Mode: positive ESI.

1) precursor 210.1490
110.0966:3[C7H12N+] 164.1434:66[C11H18N+ (CH2O2 lost)] 168.0273:4 210.1487:100[precursor]
Annotation: Ion formula C12H20NO2+; adduct and structure open. Elutes at 4.8 min.

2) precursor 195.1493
67.0550:3[C5H7+] 84.0813:64[C5H10N+] 167.1542:15[C10H19N2+ (CO lost)] 195.1491:100[precursor]
Annotation: Ion formula C11H19N2O+; adduct and structure open. Elutes at 4.8 min.

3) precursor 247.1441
60.0815:58[C3H10N+ protonated trimethylamine] 85.0289:7 86.0320:3 118.0652:12[C8H8N+ (*c1c[nH]c2ccccc12)] 144.0806:12[C10H10N+] 146.0599:51[C9H8NO+] 170.0598:4[C11H8NO+ (C3H11NO lost)] 188.0704:100[C11H10NO2+ (C3H9N lost)] 247.1441:10[precursor]
Annotation: [M+H]+, C14H18N2O2, [O-]C(=O)C(Cc1c[nH]c2ccccc12)[N+](C)(C)C, Hypaphorine [level 2]. (Organic acids and derivatives / Carboxylic acids and derivatives). Elutes at 4.9 min.

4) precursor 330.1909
58.0658:2 60.0815:11[C3H10N+] 79.0547:3[C6H7+] 81.0705:4[C6H9+] 85.0289:56[C4H5O2+] 95.0860:11[C7H11+] 105.0702:5[C8H9+] 123.0805:32[C8H11O+] 133.0646:2 144.1021:4[C7H14NO2+] 151.0753:21[C9H11O2+] 169.0858:4[C9H13O3+] 253.1072:2 330.1908:100[precursor]
Annotation: [M+H]+ of CAR 9:2;O2, C16H27NO6 (rule-based lipid annotation). Elutes at 4.9 min.

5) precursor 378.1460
70.0658:15[C4H8N+] 71.0736:4 232.0770:8 247.0874:13[C16H11N2O+] 254.1049:9[C15H14N2O2+•] 261.1037:3 273.1034:4[C15H14FN2O2+] 275.1180:3[C12H18FNO5+•] 302.1289:3 316.1452:7 317.1528:14 332.1399:13 361.1428:16 378.1456:100[precursor]
Annotation: C18H20FN3O5, seen as [M+H]+. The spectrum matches Levofloxacin N-oxide, CC1COc2c(N3CC[N+](C)([O-])CC3)c(F)cc3c(=O)c(C(=O)O)cn1c23 (MSI level 2). No standard was run, so an isomer is possible. Elutes at 5.0 min.

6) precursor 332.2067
55.0551:5[C4H7+] 60.0816:12[C3H10N+] 83.0861:5[C6H11+] 85.0289:65[C4H5O2+] 97.1015:11[C7H13+] 125.0961:15[C8H13O+] 143.1066:3[C8H15O2+] 144.1016:4[C7H14NO2+] 153.0908:4[C9H13O2+] 171.1015:7[C9H15O3+] 189.1119:20[C9H17O4+] 227.1276:4[C12H19O4+] 273.1342:4[C13H21O6+ (C3H9N lost)] 332.2061:100[precursor]
Annotation: Fragments are those of a acylcarnitine. Mass fits CAR 9:1;O2, C16H29NO6, as [M+H]+. The places of the oxygens and of any double bond are not determined. Elutes at 5.0 min.

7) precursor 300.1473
183.0317:10[C8H8ClN2O+] 184.0159:34[C8H7ClNO2+ (*C(=O)c1cc(Cl)c(N)cc1OC)] 212.0344:5 227.0580:100[C10H12ClN2O2+ (*CCNC(=O)c1cc(Cl)c(N)cc1OC)] 300.1470:63[precursor]
Annotation: Putatively Metoclopramide (C14H22ClN3O2, [M+H]+): CCN(CC)CCNC(=O)c1cc(Cl)c(N)cc1OC. Class: Benzenoids > Benzene and substituted derivatives. Elutes at 5.0 min.

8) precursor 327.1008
84.0449:8[C4H6NO+] 108.0447:8[C6H6NO+] 140.0164:100[C6H6NOS+] 144.0654:14[C6H10NO3+] 149.0054:5[C8H5OS+] 166.0321:54[C8H8NOS+] 176.0377:7[C6H10NO3S+] 182.0269:41[C8H8NO2S+] 194.0271:4[C9H8NO2S+] 208.0426:85[C10H10NO2S+] 268.0634:5 285.0901:38 295.0743:27 327.1006:58[precursor]
Annotation: C14H19N2O5S+; most likely C14H18N2O5S as [M+H]+. No structure assigned. Class: Carboxylic acids and derivatives. Elutes at 5.0 min.
Structure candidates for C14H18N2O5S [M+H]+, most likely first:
COC(=O)C(CSc1cc(NC(C)=O)ccc1O)NC(C)=O (in silico): 22%
not listed: 78%

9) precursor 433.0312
85.0290:4[C4H5O2+] 186.9824:4 229.0041:14 256.9989:100[C8H11Cl2O5+] 433.0312:15[precursor]
Annotation: C15H15Cl2N4O7+; most likely C15H14Cl2N4O7 as [M+H]+. No structure assigned. Elutes at 5.1 min.
Structure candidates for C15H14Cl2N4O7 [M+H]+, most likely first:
Nc1nc(=O)c(-c2cccc(Cl)c2Cl)nn1C1OC(C(=O)O)C(O)C(O)C1O: 46%
Nc1nnc(-c2cccc(Cl)c2Cl)c(=O)n1C1OC(C(=O)O)C(O)C(O)C1O (in silico): 6%
not listed: 48%

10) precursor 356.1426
114.0915:6[C6H12NO+] 221.1072:100[C15H13N2+] 247.1228:8 269.0735:5 308.1753:17 356.1422:75[precursor]
Annotation: C19H22N3O2S+; most likely C19H21N3O2S as [M+H]+. No structure assigned. Class: Benzothiazepines. Elutes at 5.1 min.
Structure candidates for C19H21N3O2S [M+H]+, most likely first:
O=S1c2ccccc2N=C(N2CCN(CCO)CC2)c2ccccc21 (in silico): 22%
not listed: 78%

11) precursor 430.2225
73.0288:4[C3H5O2+] 74.0606:19[C3H8NO+] 108.0448:5[C6H6NO+] 116.0709:48[C5H10NO2+] 151.0752:18[C9H11O2+] 156.0109:4 160.1330:5[C8H18NO2+] 165.0907:6[C10H13O2+] 174.0669:6 174.1122:5[C8H16NO3+] 189.0907:14[C12H13O2+] 254.0596:15 327.1582:6 430.2214:100[precursor]
Annotation: Ion formula C24H32NO6+; adduct and structure open. Class: Isoquinolines and derivatives. Elutes at 5.2 min.
Structure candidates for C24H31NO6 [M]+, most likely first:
COc1ccc(CC2c3cc(OC)c(OC)cc3CC[N+]2(C)CCC(=O)[O-])cc1OC: 51%
not listed: 49%

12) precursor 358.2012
151.0753:30[C9H11O2+] 158.0725:5 165.0908:7[C10H13O2+] 174.0673:7 189.0908:20[C12H13O2+] 190.0863:3[C11H12NO2+] 191.0929:3 206.1174:80[C12H16NO2+] 296.1410:4 327.1578:4 358.2006:100[precursor]
Annotation: Ion formula C21H28NO4+; adduct and structure open. Class: Isoquinolines and derivatives. Elutes at 5.2 min.

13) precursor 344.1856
85.0290:12[C4H5O2+] 86.0969:4[C5H12N+] 102.0915:4[C5H12NO+] 112.0997:4 151.0752:41[C9H11O2+] 158.0721:9 165.0909:4 174.0675:11[C11H10O2+•] 189.0909:30[C12H13O2+] 192.1017:100[C11H14NO2+] 296.1405:5 300.0235:3 327.1587:11 344.1848:75[precursor]
Annotation: Ion formula C20H26NO4+; adduct and structure open. Class: Isoquinolines and derivatives. Elutes at 5.2 min.

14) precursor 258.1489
91.0546:3[C7H7+] 93.0703:2[C7H9+] 103.0547:3[C8H7+] 110.0967:2[C7H12N+] 120.0809:2[C8H10N+] 121.0887:3 156.0803:2[C11H10N+] 160.9736:2 173.9683:2 188.9793:3 212.1432:44[C15H18N+ (CH2O2 lost)] 212.9790:6 234.9520:3 258.1487:100[precursor]
Annotation: C16H20NO2+; most likely C16H19NO2 as [M+H]+. No structure assigned. Elutes at 5.2 min.

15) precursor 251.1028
59.0499:27 60.0451:15[C2H6NO+] 70.0294:11[C3H4NO+] 88.0398:55[C3H6NO2+] 94.0655:53[C6H8N+ (*c1ccccc1N)] 120.0445:16[C7H6NO+ (*C(=O)c1ccccc1N)] 130.0499:21[C5H8NO3+ (*CC(NC(C)=O)C(=O)O)] 146.0600:100[C9H8NO+] 150.0550:10[C8H8NO2+] 158.0449:38[C6H8NO4+ (*C(=O)CC(NC(C)=O)C(=O)O)] 174.0549:64[C10H8NO2+ (C2H7NO2 lost)] 192.0652:34[C10H10NO3+ (*C(CC(=O)c1ccccc1N)C(=O)O)] 209.0923:9[C10H13N2O3+ (C2H2O lost)] 233.0919:11[C12H13N2O3+ (H2O lost)]
Annotation: C12H14N2O4, [M+H]+, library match (level 2). SMILES CC(=O)NC(CC(=O)c1ccccc1N)C(=O)O. Elutes at 5.2 min.

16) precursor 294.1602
72.0450:7[C3H6NO+] 86.0064:5 86.9904:8 132.0113:11 132.0656:10 133.0690:9 158.0269:7 160.0605:10 161.0635:13 170.0963:64[C12H12N+] 176.0374:13 184.1122:38[C13H14N+] 212.1064:17 294.1598:100[precursor]
Annotation: ondansetron, Cc1nccn1CC1CCc2c(c3ccccc3n2C)C1=O; C18H19N3O, [M+H]+. No standard was run. Class: Indoles and derivatives. Elutes at 5.2 min.
Structure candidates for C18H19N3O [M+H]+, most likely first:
ondansetron, Cc1nccn1CC1CCc2c(c3ccccc3n2C)C1=O: 92%
not listed: 8%

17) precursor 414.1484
172.0966:4[C8H14NO3+] 221.1072:100[C15H13N2+] 247.1228:11[C17H15N2+] 269.0737:5 366.1808:10 414.1475:73[precursor]
Annotation: C21H24N3O4S+; most likely C21H23N3O4S as [M+H]+. No structure assigned. Class: Benzothiazepines. Elutes at 5.3 min.
Structure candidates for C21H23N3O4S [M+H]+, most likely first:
O=C(O)COCCN1CCN(C2=Nc3ccccc3S(=O)c3ccccc32)CC1 (in silico): 20%
not listed: 80%

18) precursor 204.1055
55.0551:19[C4H7+] 58.9958:34[C2H3S+] 73.0113:11[C3H5S+] 76.0222:12[C2H6NS+] 81.0705:42[C6H9+] 83.0860:11[C6H11+] 85.0290:10[C4H5O2+] 86.9904:24[C3H3OS+] 100.1125:91[C6H14N+] 105.0007:14[C3H5O2S+ (C6H13N lost)] 115.0578:18[C6H11S+ (C3H7NO2 lost)] 158.0997:32[C8H16NS+ (CH2O2 lost)] 187.0785:100[C9H15O2S+ (NH3 lost)] 204.1051:94[precursor]
Annotation: C9H18NO2S+; most likely C9H17NO2S as [M+H]+. No structure assigned. Class: Carboxylic acids and derivatives. Elutes at 5.3 min.
Structure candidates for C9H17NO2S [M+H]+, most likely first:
2-pentyl-1,3-thiazolidine-4-carboxylic acid, CCCCCC1NC(C(=O)O)CS1: 27%
2-pentan-2-yl-1,3-thiazolidine-4-carboxylic acid, CCCC(C)C1NC(C(=O)O)CS1: 12%
CC(C)CCC1NC(C(=O)O)CS1 (in silico): 4%
CCC(C)CC1NC(C(=O)O)CS1 (in silico): 3%
not listed: 54%

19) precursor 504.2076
151.0754:8[C9H11O2+] 153.0547:7[C8H9O3+] 154.0623:9 169.0860:8[C9H13O3+] 182.0573:6 195.0919:6 197.0807:100[C10H13O4+] 243.0583:4 261.1112:4 291.1173:5 293.1379:58 311.1487:14 328.0813:22 504.2079:10[precursor]
Annotation: C22H34NO12+; most likely C22H30O12 as [M+NH4]+. No structure assigned. Elutes at 5.4 min.

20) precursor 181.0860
55.0187:35[C3H3O+] 67.0549:29[C5H7+] 79.0548:30[C6H7+] 91.0548:17[C7H7+ (C3H6O3 lost)] 93.0704:52[C7H9+ (C3H4O3 lost)] 107.0857:24[C8H11+ (C2H2O3 lost)] 109.1013:19[C8H13+ (C2O3 lost)] 111.0807:32[C7H11O+ (C3H2O2 lost)] 117.0700:18[C9H9+ (CH2O2 + H2O lost)] 124.0507:41 135.0804:100[C9H11O+ (CH2O2 lost)] 139.0754:44[C8H11O2+ (C2H2O lost)] 153.0909:90[C9H13O2+ (CO lost)] 181.0863:41[precursor]
Annotation: Ion formula C10H13O3+; adduct and structure open. Elutes at 5.5 min.

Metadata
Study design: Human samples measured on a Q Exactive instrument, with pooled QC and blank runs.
This injection: method: Q Exactive; run type: pooled QC
Study: data grenoble-08-06-2020-blabla
Accession: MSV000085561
